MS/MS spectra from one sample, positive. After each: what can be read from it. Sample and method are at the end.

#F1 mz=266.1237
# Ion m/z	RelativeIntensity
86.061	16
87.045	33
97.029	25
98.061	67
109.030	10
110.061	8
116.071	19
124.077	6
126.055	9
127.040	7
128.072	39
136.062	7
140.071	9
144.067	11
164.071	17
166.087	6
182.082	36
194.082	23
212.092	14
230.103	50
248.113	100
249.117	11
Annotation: Composition C10H20NO7+; not identified further. (p = 1.00). It comes off at 0.3 min.
Fragment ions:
m/z 86.061 C4H8NO+ loss of C6H12O6
m/z 87.045 C4H7O2+ loss of C6H13NO5
m/z 97.029 C5H5O2+ loss of C5H15NO5
m/z 98.061 C5H8NO+ loss of C5H12O6
m/z 109.030 C6H5O2+ loss of C4H15NO5
m/z 110.061 C6H8NO+ loss of C4H12O6
m/z 116.071 C5H10NO2+ loss of C5H10O5
m/z 124.077 C7H10NO+ loss of C3H10O6
m/z 126.055 C6H8NO2+ loss of C4H12O5
m/z 127.040 C6H7O3+ loss of C4H13NO4
m/z 128.072 C6H10NO2+ loss of C4H10O5
m/z 136.062 C4H10NO4+ loss of C6H10O3
m/z 140.071 C7H10NO2+ loss of C3H10O5
m/z 144.067 C6H10NO3+ loss of C4H10O4
m/z 164.071 C9H10NO2+ loss of CH10O5
m/z 166.087 C9H12NO2+ loss of CH8O5
m/z 182.082 C9H12NO3+ loss of CH8O4
m/z 194.082 C10H12NO3+ loss of H8O4
m/z 230.103 C10H16NO5+ loss of 2 H2O
m/z 248.113 C10H18NO6+ loss of H2O

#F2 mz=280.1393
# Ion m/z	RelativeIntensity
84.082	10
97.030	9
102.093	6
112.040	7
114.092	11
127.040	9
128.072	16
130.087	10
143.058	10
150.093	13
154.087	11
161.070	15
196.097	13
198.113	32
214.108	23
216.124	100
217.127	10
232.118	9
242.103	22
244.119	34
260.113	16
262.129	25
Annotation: Ion C11H22NO7+, likely [M+H]+ of C11H21NO7; structure open. Class: Carboxylic acids and derivatives. (p = 0.97). It comes off at 0.3 min.
Chance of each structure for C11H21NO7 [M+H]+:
22% CC(C)C(NCC(=O)C(O)C(O)C(O)CO)C(=O)O
20% N-(1-Deoxy-1-fructosyl)valine, CC(C)C(NCC1(O)OC(CO)C(O)C1O)C(=O)O
19% N-(1-deoxy-fructopyranos-1-yl)-valine betaine, CC(C)C(NCC1(O)OCC(O)C(O)C1O)C(=O)O
8% CC(C)C(NC(C=O)C(O)C(O)C(O)CO)C(=O)O
31% other
Fragment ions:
m/z 84.082 C5H10N+ loss of C6H12O7
m/z 97.030 C5H5O2+ loss of C6H17NO5
m/z 102.093 C5H12NO+ loss of C6H10O6
m/z 112.040 C5H6NO2+ loss of C6H16O5
m/z 114.092 C6H12NO+ loss of C5H10O6
m/z 127.040 C6H7O3+ loss of C5H15NO4
m/z 128.072 C6H10NO2+ loss of C5H12O5
m/z 130.087 C6H12NO2+ loss of C5H10O5
m/z 150.093 C9H12NO+ loss of C2H10O6
m/z 154.087 C8H12NO2+ loss of C3H10O5
m/z 196.097 C10H14NO3+ loss of CH8O4
m/z 198.113 C10H16NO3+ loss of CH6O4
m/z 214.108 C10H16NO4+ loss of CH6O3
m/z 216.124 C10H18NO4+ loss of CH2O2 + H2O
m/z 232.118 C10H18NO5+ loss of CH4O2
m/z 244.119 C11H18NO5+ loss of 2 H2O
m/z 262.129 C11H20NO6+ loss of H2O

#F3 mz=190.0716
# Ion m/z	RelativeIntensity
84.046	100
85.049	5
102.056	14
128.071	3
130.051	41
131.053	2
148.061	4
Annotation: N-acetyl-dl-glutamic acid, C7H11NO5, [M+H]+, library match (level 2). SMILES CC(=O)NC(CCC(=O)O)C(=O)O No standard was run, so an isomer is possible. Compound class: Organic acids and derivatives / Carboxylic acids and derivatives. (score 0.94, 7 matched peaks). It comes off at 0.3 min.
Fragment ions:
m/z 84.046 C4H6NO+ loss of C3H6O4
m/z 102.056 C4H8NO2+ loss of C3H4O3
m/z 130.051 C5H8NO3+ loss of C2H4O2
m/z 148.061 C5H10NO4+ loss of C2H2O

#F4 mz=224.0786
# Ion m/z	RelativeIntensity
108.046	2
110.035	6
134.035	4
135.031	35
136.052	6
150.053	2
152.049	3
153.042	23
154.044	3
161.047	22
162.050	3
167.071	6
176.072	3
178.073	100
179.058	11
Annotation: Ion C8H10N5O3+, likely [M+H]+ of C8H9N5O3; structure open. (p = 0.98). It comes off at 0.5 min.
Chance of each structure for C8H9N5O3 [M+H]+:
47% 2-[(6-oxo-1,7-dihydropurin-2-yl)amino]propanoic acid, CC(Nc1nc2nc[nH]c2c(=O)[nH]1)C(=O)O
8% N2-Carboxyethyl-guanine, O=C(O)CCNc1nc2nc[nH]c2c(=O)[nH]1
45% other
Fragment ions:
m/z 110.035 C4H4N3O+ loss of C4H6N2O2
m/z 134.035 C6H4N3O+ loss of C2H6N2O2
m/z 135.031 C5H3N4O+ loss of C3H7NO2
m/z 136.052 C6H6N3O+ loss of C2H4N2O2
m/z 153.042 C5H5N4O2+ loss of C3H5NO
m/z 161.047 C7H5N4O+ loss of CH5NO2
m/z 178.073 C7H8N5O+ loss of CH2O2
m/z 179.058 C7H7N4O2+ loss of CH3NO

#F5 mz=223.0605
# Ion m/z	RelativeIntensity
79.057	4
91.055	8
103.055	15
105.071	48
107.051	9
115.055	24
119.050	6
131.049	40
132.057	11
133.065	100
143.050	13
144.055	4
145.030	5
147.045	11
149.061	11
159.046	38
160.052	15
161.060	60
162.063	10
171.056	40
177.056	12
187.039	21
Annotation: Composition C11H11O5+; not identified further. (p = 1.00). It comes off at 2.3 min.
Fragment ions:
m/z 91.055 C7H7+ loss of C4H4O5
m/z 103.055 C8H7+ loss of C3H4O5
m/z 105.071 C8H9+ loss of C3H2O5
m/z 115.055 C9H7+ loss of C2H4O5
m/z 119.050 C8H7O+ loss of C3H4O4
m/z 131.049 C9H7O+ loss of C2H4O4
m/z 133.065 C9H9O+ loss of C2H2O4
m/z 143.050 C10H7O+ loss of CH4O4
m/z 145.030 C9H5O2+ loss of C2H6O3
m/z 147.045 C9H7O2+ loss of C2H4O3
m/z 149.061 C9H9O2+ loss of C2H2O3
m/z 159.046 C10H7O2+ loss of CH2O2 + H2O
m/z 160.052 C10H8O2+•
m/z 161.060 C10H9O2+ loss of CH2O3
m/z 177.056 C10H9O3+ loss of CH2O2

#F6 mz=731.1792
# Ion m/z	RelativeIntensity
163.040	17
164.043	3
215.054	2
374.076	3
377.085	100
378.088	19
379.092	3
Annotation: Composition C32H36NaO18+; not identified further. Class: Organooxygen compounds. (p = 1.00). It comes off at 2.5 min.
Fragment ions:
m/z 163.040 C9H7O3+
m/z 377.085 C25H13O4+

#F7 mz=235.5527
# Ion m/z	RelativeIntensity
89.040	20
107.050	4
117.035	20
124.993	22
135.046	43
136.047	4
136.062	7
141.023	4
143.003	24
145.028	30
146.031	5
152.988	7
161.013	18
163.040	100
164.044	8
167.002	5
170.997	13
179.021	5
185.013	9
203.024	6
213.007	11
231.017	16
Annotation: No annotation. It comes off at 2.5 min.

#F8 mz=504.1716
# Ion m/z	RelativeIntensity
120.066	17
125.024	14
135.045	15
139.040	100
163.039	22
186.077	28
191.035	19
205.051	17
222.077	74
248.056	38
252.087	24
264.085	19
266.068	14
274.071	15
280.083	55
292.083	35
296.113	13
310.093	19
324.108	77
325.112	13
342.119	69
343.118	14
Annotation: Tentative composition C21H30NO13+. (p = 0.56). It comes off at 2.8 min.
Fragment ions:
m/z 120.066 C4H10NO3+
m/z 125.024 C6H5O3+
m/z 135.045 C8H7O2+
m/z 139.040 C7H7O3+
m/z 163.039 C9H7O3+
m/z 186.077 C8H12NO4+
m/z 191.035 C10H7O4+
m/z 205.051 C11H9O4+
m/z 222.077 C11H12NO4+
m/z 248.056 C12H10NO5+
m/z 252.087 C12H14NO5+
m/z 266.068 C12H12NO6+
m/z 274.071 C11H14O8+•
m/z 280.083 C13H14NO6+
m/z 292.083 C14H14NO6+
m/z 296.113 C14H18NO6+
m/z 310.093 C14H16NO7+ loss of C7H14O6
m/z 324.108 C15H18NO7+ loss of C6H12O6
m/z 343.118 C19H19O6+ loss of C2H11NO7

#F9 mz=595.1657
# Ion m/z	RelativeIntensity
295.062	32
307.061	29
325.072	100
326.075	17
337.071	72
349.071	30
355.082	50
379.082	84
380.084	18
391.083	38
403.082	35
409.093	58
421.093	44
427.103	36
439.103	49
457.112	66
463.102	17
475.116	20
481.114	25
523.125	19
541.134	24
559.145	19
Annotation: Neutral formula C27H30O15 ([M+H]+); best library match Vicenin 2, SMILES O=c1cc(-c2ccc(O)cc2)oc2c(C3OC(CO)C(O)C(O)C3O)c(O)c(C3OC(CO)C(O)C(O)C3O)c(O)c12. Could also be 5,7-dihydroxy-3-(4-hydroxyphenyl)-6,8-bis[3,4,5-trihydroxy-6-(hydroxymethyl)oxan-2-yl]chromen-4-one (O=c1c(-c2ccc(O)cc2)coc2c(C3OC(CO)C(O)C(O)C3O)c(O)c(C3OC(CO)C(O)C(O)C3O)c(O)c12). It comes off at 3.0 min.
Fragment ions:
m/z 295.062 C17H11O5+
m/z 307.061 C18H11O5+
m/z 325.072 C18H13O6+
m/z 337.071 C19H13O6+
m/z 355.082 C19H15O7+
m/z 481.114 C25H21O10+ loss of C2H10O5
m/z 523.125 C27H23O11+ loss of H8O4

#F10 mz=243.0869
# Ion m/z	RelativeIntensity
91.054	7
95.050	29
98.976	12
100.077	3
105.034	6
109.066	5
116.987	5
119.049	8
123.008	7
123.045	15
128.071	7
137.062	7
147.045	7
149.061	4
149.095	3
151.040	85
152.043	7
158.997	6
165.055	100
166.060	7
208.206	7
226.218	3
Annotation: Ion C11H15O6+, likely [M+H]+ of C11H14O6; structure open. Class: Prenol lipids. (p = 0.97). It comes off at 3.0 min.
Fragment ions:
m/z 91.054 C7H7+ loss of C4H8O6
m/z 95.050 C6H7O+ loss of C5H8O5
m/z 105.034 C7H5O+ loss of C4H10O5
m/z 109.066 C7H9O+ loss of C4H6O5
m/z 119.049 C8H7O+ loss of C3H8O5
m/z 123.045 C7H7O2+ loss of C4H8O4
m/z 147.045 C9H7O2+ loss of C2H8O4
m/z 151.040 C8H7O3+ loss of C3H8O3
m/z 165.055 C9H9O3+ loss of C2H6O3

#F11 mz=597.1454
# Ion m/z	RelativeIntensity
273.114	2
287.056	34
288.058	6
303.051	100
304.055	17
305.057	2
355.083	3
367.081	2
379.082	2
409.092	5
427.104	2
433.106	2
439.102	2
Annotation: Composition C26H29O16+; not identified further. Class: Flavonoids. (p = 0.99). It comes off at 3.2 min.
Fragment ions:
m/z 287.056 C15H11O6+
m/z 303.051 C15H11O7+

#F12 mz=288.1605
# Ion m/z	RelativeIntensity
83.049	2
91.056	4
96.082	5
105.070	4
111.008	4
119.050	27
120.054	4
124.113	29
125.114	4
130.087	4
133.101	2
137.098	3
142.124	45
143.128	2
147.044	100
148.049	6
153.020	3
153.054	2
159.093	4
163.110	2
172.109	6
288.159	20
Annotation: Tentative: Thesinine (C17H21NO3, [M+H]+), O=C(C=Cc1ccc(O)cc1)OCC1CCN2CCCC12, or a close isomer. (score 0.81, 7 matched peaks). It comes off at 3.3 min.
Fragment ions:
m/z 96.082 C6H10N+ loss of C11H12O3
m/z 119.050 C8H7O+ loss of C9H15NO2
m/z 124.113 C8H14N+ loss of C9H8O3
m/z 142.124 C8H16NO+ loss of C9H6O2
m/z 147.044 C9H7O2+ loss of C8H15NO
m/z 288.159 C17H22NO3+ (precursor)

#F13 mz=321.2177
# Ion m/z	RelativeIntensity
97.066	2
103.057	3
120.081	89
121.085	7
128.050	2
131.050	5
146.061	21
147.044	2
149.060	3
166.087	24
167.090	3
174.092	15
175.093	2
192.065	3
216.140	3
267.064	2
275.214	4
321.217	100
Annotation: Tentative composition C18H29N2O3+. (p = 0.57). It comes off at 3.3 min.
Chance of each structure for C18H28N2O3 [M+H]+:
6% 2-(octylcarbamoylamino)-3-phenylpropanoic acid, CCCCCCCCNC(=O)NC(Cc1ccccc1)C(=O)O
4% NCCCCCCCCC(=O)NC(Cc1ccccc1)C(=O)O (in silico)
90% other
Fragment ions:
m/z 120.081 C8H10N+
m/z 131.050 C9H7O+ loss of C9H22N2O2
m/z 146.061 C9H8NO+ loss of C9H21NO2
m/z 166.087 C9H12NO2+ loss of C9H17NO
m/z 174.092 C11H12NO+ loss of C7H17NO2
m/z 275.214 C17H27N2O+ loss of CH2O2
m/z 321.217 C18H29N2O3+ (precursor)

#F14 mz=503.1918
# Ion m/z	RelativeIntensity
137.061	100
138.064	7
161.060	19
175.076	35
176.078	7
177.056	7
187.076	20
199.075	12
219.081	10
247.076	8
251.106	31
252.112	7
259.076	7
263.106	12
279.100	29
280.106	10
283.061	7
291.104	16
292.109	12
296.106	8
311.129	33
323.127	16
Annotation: Composition C26H31O10+; not identified further. Class: 2-arylbenzofuran flavonoids. (p = 1.00). It comes off at 3.4 min.
Fragment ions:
m/z 137.061 C8H9O2+
m/z 161.060 C10H9O2+
m/z 175.076 C11H11O2+
m/z 177.056 C10H9O3+
m/z 187.076 C12H11O2+
m/z 219.081 C16H11O+
m/z 247.076 C17H11O2+
m/z 259.076 C18H11O2+
m/z 283.061 C16H11O5+
m/z 291.104 C19H15O3+
m/z 311.129 C19H19O4+ loss of C7H12O6

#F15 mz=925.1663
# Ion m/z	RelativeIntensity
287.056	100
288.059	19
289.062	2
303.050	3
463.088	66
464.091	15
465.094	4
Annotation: Composition C42H37O24+; not identified further. Class: Flavonoids. (p = 0.98). It comes off at 3.4 min.
Fragment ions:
m/z 287.056 C15H11O6+

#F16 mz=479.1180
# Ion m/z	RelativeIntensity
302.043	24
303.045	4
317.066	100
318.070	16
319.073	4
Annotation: Composition C22H23O12+; not identified further. Class: Flavonoids. (p = 1.00). It comes off at 3.5 min.
Fragment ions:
m/z 302.043 C15H10O7+•
m/z 317.066 C16H13O7+ loss of C6H10O5

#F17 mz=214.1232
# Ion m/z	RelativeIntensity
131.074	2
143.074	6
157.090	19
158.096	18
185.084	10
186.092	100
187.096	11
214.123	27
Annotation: Ion C14H16NO+, likely [M+H]+ of C14H15NO; structure open. (p = 0.96). It comes off at 3.6 min.
Fragment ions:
m/z 157.090 C11H11N+•
m/z 158.096 C11H12N+ loss of C3H4O
m/z 186.092 C12H12NO+ loss of C2H4
m/z 214.123 C14H16NO+ (precursor)

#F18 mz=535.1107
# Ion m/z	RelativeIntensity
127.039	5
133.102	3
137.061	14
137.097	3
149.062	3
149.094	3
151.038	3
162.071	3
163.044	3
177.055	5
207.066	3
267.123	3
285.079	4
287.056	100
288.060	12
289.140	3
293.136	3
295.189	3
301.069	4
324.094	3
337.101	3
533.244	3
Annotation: Composition C24H23O14+; not identified further. (p = 0.97). It comes off at 3.7 min.
Fragment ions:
m/z 127.039 C6H7O3+
m/z 137.061 C8H9O2+
m/z 285.079 C16H13O5+
m/z 287.056 C15H11O6+

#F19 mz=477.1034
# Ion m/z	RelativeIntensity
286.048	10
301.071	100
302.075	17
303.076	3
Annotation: Composition C22H21O12+; not identified further. Class: Flavonoids. (p = 1.00). It comes off at 3.7 min.
Fragment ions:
m/z 286.048 C15H10O6+•
m/z 301.071 C16H13O6+ loss of C6H8O6

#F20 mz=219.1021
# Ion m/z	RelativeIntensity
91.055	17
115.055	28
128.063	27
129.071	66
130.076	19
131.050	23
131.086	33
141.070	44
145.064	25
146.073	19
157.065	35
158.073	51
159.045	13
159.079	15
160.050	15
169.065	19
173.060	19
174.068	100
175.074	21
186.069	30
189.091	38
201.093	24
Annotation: Composition C13H15O3+; not identified further. (p = 1.00). It comes off at 3.9 min.
Fragment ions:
m/z 91.055 C7H7+ loss of C6H8O3
m/z 115.055 C9H7+ loss of C4H8O3
m/z 128.063 C10H8+•
m/z 129.071 C10H9+ loss of C3H6O3
m/z 131.050 C9H7O+ loss of C4H8O2
m/z 131.086 C10H11+ loss of C3H4O3
m/z 141.070 C11H9+ loss of C2H6O3
m/z 146.073 C10H10O+•
m/z 157.065 C11H9O+ loss of C2H6O2
m/z 158.073 C11H10O+•
m/z 159.045 C10H7O2+ loss of C3H8O
m/z 173.060 C11H9O2+ loss of C2H6O
m/z 174.068 C11H10O2+•
m/z 186.069 C12H10O2+•
m/z 189.091 C12H13O2+ loss of CH2O
m/z 201.093 C13H13O2+ loss of H2O

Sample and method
Species: Ceratotherium simum simum
Mass spectrometer: maXis
Study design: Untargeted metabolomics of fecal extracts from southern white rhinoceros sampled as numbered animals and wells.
Sample: method: C18 RP-UHPLC, positive mode, Bruker maXis Impact; extract: methanol; material: feces
Data set: SD Zoo - TheWilds - Maxis
MassIVE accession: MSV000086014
